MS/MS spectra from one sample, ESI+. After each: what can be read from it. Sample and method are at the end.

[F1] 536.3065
55.0548:8[C4H7+] 83.0494:100[C5H7O+] 84.0529:2 101.0598:51[C5H9O2+] 119.0706:3 183.1018:23[C10H15O3+] 201.1123:11[C10H17O4+] 219.1232:3 283.1541:2 301.1646:4
C25H46NO11+; most likely C25H42O11 as [M+NH4]+. No structure assigned. Elutes at 235 s.

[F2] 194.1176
58.0656:18[C3H8N+] 67.0546:6[C5H7+] 81.0701:9[C6H9+] 93.0700:6[C7H9+] 95.0491:7[C6H7O+ loss of C5H9NO] 133.1013:4[C10H13+ loss of CH3NO2] 135.0441:56[C8H7O2+ loss of C3H9N] 135.1171:3[C10H15+ loss of CHNO2] 167.0705:8 194.1177:100[C11H16NO2+ precursor]
Ion formula C11H16NO2+; adduct and structure open. Elutes at 237 s.
Possible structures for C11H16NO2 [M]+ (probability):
- 30% (4-carboxyphenyl)methyl-trimethylazanium, C[N+](C)(C)Cc1ccc(C(=O)O)cc1
- 70% not listed

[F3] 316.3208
57.0704:12[C4H9+] 70.0656:4 71.0859:8[C5H11+] 85.1014:6[C6H13+] 88.0758:12 95.0857:3[C7H11+] 106.0864:30 109.1011:3[C8H13+] 267.1952:4 316.3211:100[C19H42NO2+ precursor]
Ion formula C19H42NO2+; adduct and structure open. Elutes at 239 s.

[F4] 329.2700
57.0340:39[C3H5O+] 57.0704:86[C4H9+] 67.0547:53[C5H7+] 81.0702:80[C6H9+] 85.0650:97[C5H9O+] 95.0857:100[C7H11+] 97.0650:53[C6H9O+] 109.1013:50[C8H13+] 113.0962:78[C7H13O+] 237.2215:58[C16H29O+ loss of C3H8O3]
C19H37O4+; most likely C19H36O4 as [M+H]+. No structure assigned. Elutes at 239 s.

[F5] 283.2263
67.0546:46[C5H7+] 69.0702:36[C5H9+] 81.0701:70[C6H9+] 93.0699:36[C7H9+] 95.0856:90[C7H11+] 109.1013:66[C8H13+] 121.1012:37[C9H13+] 135.1171:46[C10H15+] 181.0861:57 251.2007:100
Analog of FA 18:3;O; mass difference -12.0000, -C. (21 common, 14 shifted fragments) Likely C17H30O3, observed as [M+H]+. Treat the relationship as a lead only. Elutes at 242 s.

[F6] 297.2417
67.0546:68[C5H7+] 81.0701:100[C6H9+] 85.1014:70[C6H13+] 95.0856:100[C7H11+] 109.0648:41[C7H9O+] 109.1014:73[C8H13+] 113.0962:74[C7H13O+] 121.1013:42[C9H13+] 133.1013:44[C10H13+] 279.2315:90[C18H31O2+ loss of H2O]
Ion formula C18H33O3+; adduct and structure open. Elutes at 244 s.

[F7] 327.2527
67.0546:54[C5H7+] 81.0701:74[C6H9+] 93.0700:60[C7H9+] 95.0856:63[C7H11+] 107.0856:52[C8H11+] 109.1013:63[C8H13+] 121.1012:100[C9H13+] 135.1169:59[C10H15+] 277.2159:92[C18H29O2+ loss of CH6O2] 295.2262:55[C18H31O3+ loss of CH4O]
Ion formula C19H35O4+; adduct and structure open. Likely class: Fatty Acyls. Elutes at 246 s.

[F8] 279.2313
67.0546:40[C5H7+] 69.0702:42[C5H9+] 71.0858:30[C5H11+] 81.0701:88[C6H9+] 93.0701:36[C7H9+] 95.0856:100[C7H11+] 109.1013:56[C8H13+] 123.1170:34[C9H15+] 149.0229:32 279.2309:56[C18H31O2+ precursor]
Ion formula C18H31O2+; adduct and structure open. Elutes at 246 s.

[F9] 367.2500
67.0547:10[C5H7+] 69.0702:12[C5H9+] 81.0702:16[C6H9+] 91.0544:9[C7H7+] 95.0857:16[C7H11+] 109.1014:10[C8H13+] 119.0853:8[C9H11+] 121.1015:8[C9H13+] 349.2357:29[C21H33O4+ loss of H2O] 367.2460:100[C21H35O5+ precursor]
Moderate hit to Isomuronic acid, CC(=O)CCCCCCCCCCCCCC1OC(=O)C(C)=C1C(=O)O; C21H34O5 as [M+H]+. The formula is firmer than the structure. The spectrum does not place double bonds or branches. Elutes at 248 s.

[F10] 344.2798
69.0702:33[C5H9+] 74.0604:42[C3H8NO+] 81.0700:50[C6H9+] 92.0706:85[C3H10NO2+] 93.0698:27[C7H9+] 95.0856:49[C7H11+] 107.0856:30[C8H11+] 109.1013:31[C8H13+] 121.1013:28[C9H13+] 326.2694:100[C19H36NO3+ loss of H2O]
Ion formula C19H38NO4+; adduct and structure open. Elutes at 249 s.

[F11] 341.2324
55.0184:31[C3H3O+] 62.0605:91 81.0701:37[C6H9+] 95.0856:44[C7H11+] 109.1012:31[C8H13+] 111.0805:100[C7H11O+] 137.0964:40[C9H13O+] 273.1845:35[C18H25O2+ loss of CH8O3] 291.1952:90[C18H27O3+ loss of CH6O2] 322.2744:48
C19H33O5+; most likely C19H32O5 as [M+H]+. No structure assigned. Elutes at 251 s.

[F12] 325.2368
67.0546:43[C5H7+] 71.0859:53[C5H11+] 81.0701:44[C6H9+] 95.0856:59[C7H11+] 99.0806:42[C6H11O+] 125.0962:58[C8H13O+] 275.2006:100[C18H27O2+ loss of CH6O2] 293.2110:51[C18H29O3+ loss of CH4O] 307.2267:51[C19H31O3+ loss of H2O] 325.2362:49[C19H33O4+ precursor]
Ion formula C19H33O4+; adduct and structure open. Elutes at 253 s.

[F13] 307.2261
71.0859:63 81.0701:55[C6H9+] 93.0700:60[C7H9+] 95.0856:53[C7H11+] 107.0857:51[C8H11+] 163.1118:56[C11H15O+] 165.1276:93[C11H17O+] 177.1275:49[C12H17O+] 275.2003:94[C18H27O2+ loss of CH4O] 307.2264:100[C19H31O3+ precursor]
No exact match. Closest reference: FA 18:2;O3 ([M+H-2H2O]+ 293.2111), shifted by +14.0157 (+CH2). 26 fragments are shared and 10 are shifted. Ion formula C19H31O3+. Most simply one more CH2 (methylated form or homolog), position undetermined. The scaffold is a hypothesis. Possibly an in-source product of F12. Elutes at 254 s.

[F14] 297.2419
67.0546:47[C5H7+] 69.0702:39[C5H9+] 81.0701:76[C6H9+] 95.0856:80[C7H11+] 109.1013:52[C8H13+] 121.1013:27[C9H13+] 135.1169:71[C10H15+] 153.1275:34[C10H17O+] 217.1438:32 279.2316:100[C18H31O2+ loss of H2O]
Ion formula C18H33O3+; adduct and structure open. Elutes at 257 s.

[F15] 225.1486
69.0703:24[C5H9+] 81.0338:100[C5H5O+] 81.0700:28[C6H9+] 83.0493:24[C5H7O+] 83.0857:55[C6H11+] 95.0491:44[C6H7O+] 95.0855:36[C7H11+] 175.1117:26[C12H15O+ loss of CH6O2] 184.0245:23 193.1228:80[C12H17O2+ loss of CH4O]
C13H21O3+; most likely C13H20O3 as [M+H]+. No structure assigned. Elutes at 259 s.
Possible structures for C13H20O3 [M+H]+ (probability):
- 18% methyl 8-(furan-2-yl)octanoate, COC(=O)CCCCCCCc1ccco1
- 82% not listed

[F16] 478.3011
55.0549:10[C4H7+] 69.0703:63[C5H9+] 83.0494:42[C5H7O+] 97.0650:76[C6H9O+] 101.0600:28[C5H9O2+] 115.0755:100[C6H11O2+] 129.0913:48[C7H13O2+] 133.0862:9[C6H13O3+] 197.1183:20[C11H17O3+] 215.1292:10[C11H19O4+]
C23H44NO9+; most likely C23H40O9 as [M+NH4]+. No structure assigned. Likely class: Carboxylic acids and derivatives. Elutes at 260 s.

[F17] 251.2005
67.0546:49[C5H7+] 81.0701:81[C6H9+] 93.0701:25[C7H9+] 95.0856:88[C7H11+] 109.1013:42[C8H13+] 111.0805:33[C7H11O+] 133.0649:100[C9H9O+] 135.1171:25[C10H15+] 141.0911:57[C8H13O2+] 251.2004:29[C16H27O2+ precursor]
Ion formula C16H27O2+; adduct and structure open. Elutes at 261 s.

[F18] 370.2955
57.0705:27[C4H9+] 69.0703:30[C5H9+] 71.0859:52[C5H11+] 80.9480:56 81.0701:96[C6H9+] 83.0856:58[C6H11+] 95.0856:100[C7H11+] 107.0854:50[C8H11+] 109.1014:73[C8H13+] 121.1010:69[C9H13+]
C21H40NO4+; most likely C21H36O4 as [M+NH4]+. No structure assigned. Elutes at 263 s.

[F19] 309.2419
67.0547:43[C5H7+] 69.0703:27[C5H9+] 81.0701:43[C6H9+] 93.0700:39[C7H9+] 95.0857:40[C7H11+] 107.0856:35[C8H11+] 109.1013:29[C8H13+] 121.1013:33[C9H13+] 135.1169:27[C10H15+] 277.2162:100[C18H29O2+ loss of CH4O]
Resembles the [M+H]+ spectrum of FA 18:3;O (m/z 295.2268); the precursor differs by +CH2. (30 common, 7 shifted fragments) Formula C19H32O3, [M+H]+. Suggests one more CH2 (methylated form or homolog). Treat the relationship as a lead only. Elutes at 265 s.

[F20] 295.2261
57.0704:27[C4H9+] 67.0546:28[C5H7+] 81.0701:39[C6H9+] 93.0700:32[C7H9+] 95.0856:34[C7H11+] 121.1013:29[C9H13+] 137.0963:27[C9H13O+] 221.1176:26 277.2159:100[C18H29O2+ loss of H2O] 295.2285:96[C18H31O3+ precursor]
Ion formula C18H31O3+; adduct and structure open. Elutes at 266 s.

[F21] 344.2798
67.0546:56[C5H7+] 69.0703:38[C5H9+] 81.0701:94[C6H9+] 93.0700:59[C7H9+] 95.0856:61[C7H11+] 107.0856:44[C8H11+] 109.1013:51[C8H13+] 139.1119:35[C9H15O+] 277.2161:100[C18H29O2+ loss of CH9NO2] 295.2264:73[C18H31O3+ loss of CH7NO]
Ion formula C19H38NO4+; adduct and structure open. Likely class: Fatty Acyls. Elutes at 268 s.

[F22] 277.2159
67.0546:30[C5H7+] 79.0544:28[C6H7+] 81.0702:37[C6H9+] 93.0700:52[C7H9+] 95.0857:31[C7H11+] 107.0856:38[C8H11+] 121.1013:40[C9H13+] 135.1172:41[C10H15+] 219.1744:35[C15H23O+ loss of C3H6O] 277.2152:100[C18H29O2+ precursor]
Ion formula C18H29O2+; adduct and structure open. Elutes at 268 s.

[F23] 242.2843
57.0704:39[C4H9+] 58.0737:1 69.0703:1 71.0859:31[C5H11+] 85.1013:20[C6H13+] 95.0855:1 99.1169:1 242.2844:100[C16H36N+ precursor]
Ion formula C16H36N+; adduct and structure open. Elutes at 271 s.

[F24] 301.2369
57.0704:50[C4H9+] 81.0701:42[C6H9+] 97.1013:55[C7H13+] 113.0961:42[C7H13O+] 125.0962:74[C8H13O+] 127.1118:58[C8H15O+] 155.1069:58[C9H15O2+] 189.1122:41[C9H17O4+] 223.2061:49[C15H27O+ loss of C2H6O3] 251.2008:100[C16H27O2+ loss of CH6O2]
C17H33O4+; most likely C17H32O4 as [M+H]+. No structure assigned. Elutes at 271 s.

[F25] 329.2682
57.0704:62[C4H9+] 67.0547:58[C5H7+] 81.0701:72[C6H9+] 95.0855:79[C7H11+] 97.1012:54[C7H13+] 109.1014:100[C8H13+] 121.1012:33[C9H13+] 127.1121:33[C8H15O+] 173.1177:66[C9H17O3+] 279.2317:63[C18H31O2+ loss of CH6O2]
C19H37O4+; most likely C19H36O4 as [M+H]+. No structure assigned. Elutes at 276 s.

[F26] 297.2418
67.0546:46[C5H7+] 69.0702:9[C5H9+] 81.0701:76[C6H9+] 85.1013:14[C6H13+] 95.0856:100[C7H11+] 109.1013:75[C8H13+] 113.0961:11[C7H13O+] 121.1012:9[C9H13+] 123.1168:23[C9H15+] 279.2315:27[C18H31O2+ loss of H2O]
Ion formula C18H33O3+; adduct and structure open. Elutes at 279 s.

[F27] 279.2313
57.0704:11[C4H9+] 67.0546:52[C5H7+] 81.0701:69[C6H9+] 85.1013:12[C6H13+] 95.0856:100[C7H11+] 109.1013:74[C8H13+] 113.0961:10[C7H13O+] 123.1169:19[C9H15+] 149.0235:28 279.2314:20[C18H31O2+ precursor]
Ion formula C18H31O2+; adduct and structure open. Possibly an in-source product of F25. Elutes at 280 s.

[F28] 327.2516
67.0546:8[C5H7+] 81.0701:16[C6H9+] 85.1013:11[C6H13+] 95.0856:12[C7H11+] 109.1012:8[C8H13+] 113.0961:12[C7H13O+] 121.1013:10[C9H13+] 141.1274:8[C9H17O+] 267.2316:21 327.2503:100[C19H35O4+ precursor]
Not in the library, but it fragments like FA 18:2;O offset by +30.0106 = +CH2O. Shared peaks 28, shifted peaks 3. So [M+H]+ of C19H34O4. The formula is firmer than the structure. Elutes at 280 s.

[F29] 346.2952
57.0704:34[C4H9+] 67.0546:50[C5H7+] 69.0702:32[C5H9+] 81.0701:75[C6H9+] 85.1013:36[C6H13+] 95.0856:83[C7H11+] 109.1013:56[C8H13+] 113.0961:45[C7H13O+] 135.1169:44[C10H15+] 279.2316:100[C18H31O2+ loss of CH9NO2]
C19H40NO4+; most likely C19H36O4 as [M+NH4]+. No structure assigned. Elutes at 283 s.

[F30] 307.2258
80.9481:24 81.0701:29[C6H9+] 95.0856:31[C7H11+] 105.0700:19[C8H9+] 107.0860:18[C8H11+] 133.1012:22[C10H13+] 145.1015:18[C11H13+] 147.1167:22[C11H15+] 151.1121:21[C10H15O+] 275.2003:100[C18H27O2+ loss of CH4O]
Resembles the [M+H-2H2O]+ spectrum of FA 18:2;O3 (m/z 293.2111); the precursor differs by +CH2. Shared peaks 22, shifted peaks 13. Ion formula C19H31O3+. Reads as one more CH2 (methylated form or homolog). The scaffold is a hypothesis. Elutes at 285 s.

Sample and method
Source given for the study: environmental samples
Acquired on: Q Exactive
Preparation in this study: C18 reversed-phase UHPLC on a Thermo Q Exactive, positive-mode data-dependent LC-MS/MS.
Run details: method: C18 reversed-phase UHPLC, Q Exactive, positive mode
Title: EMP 500 Metabolomics
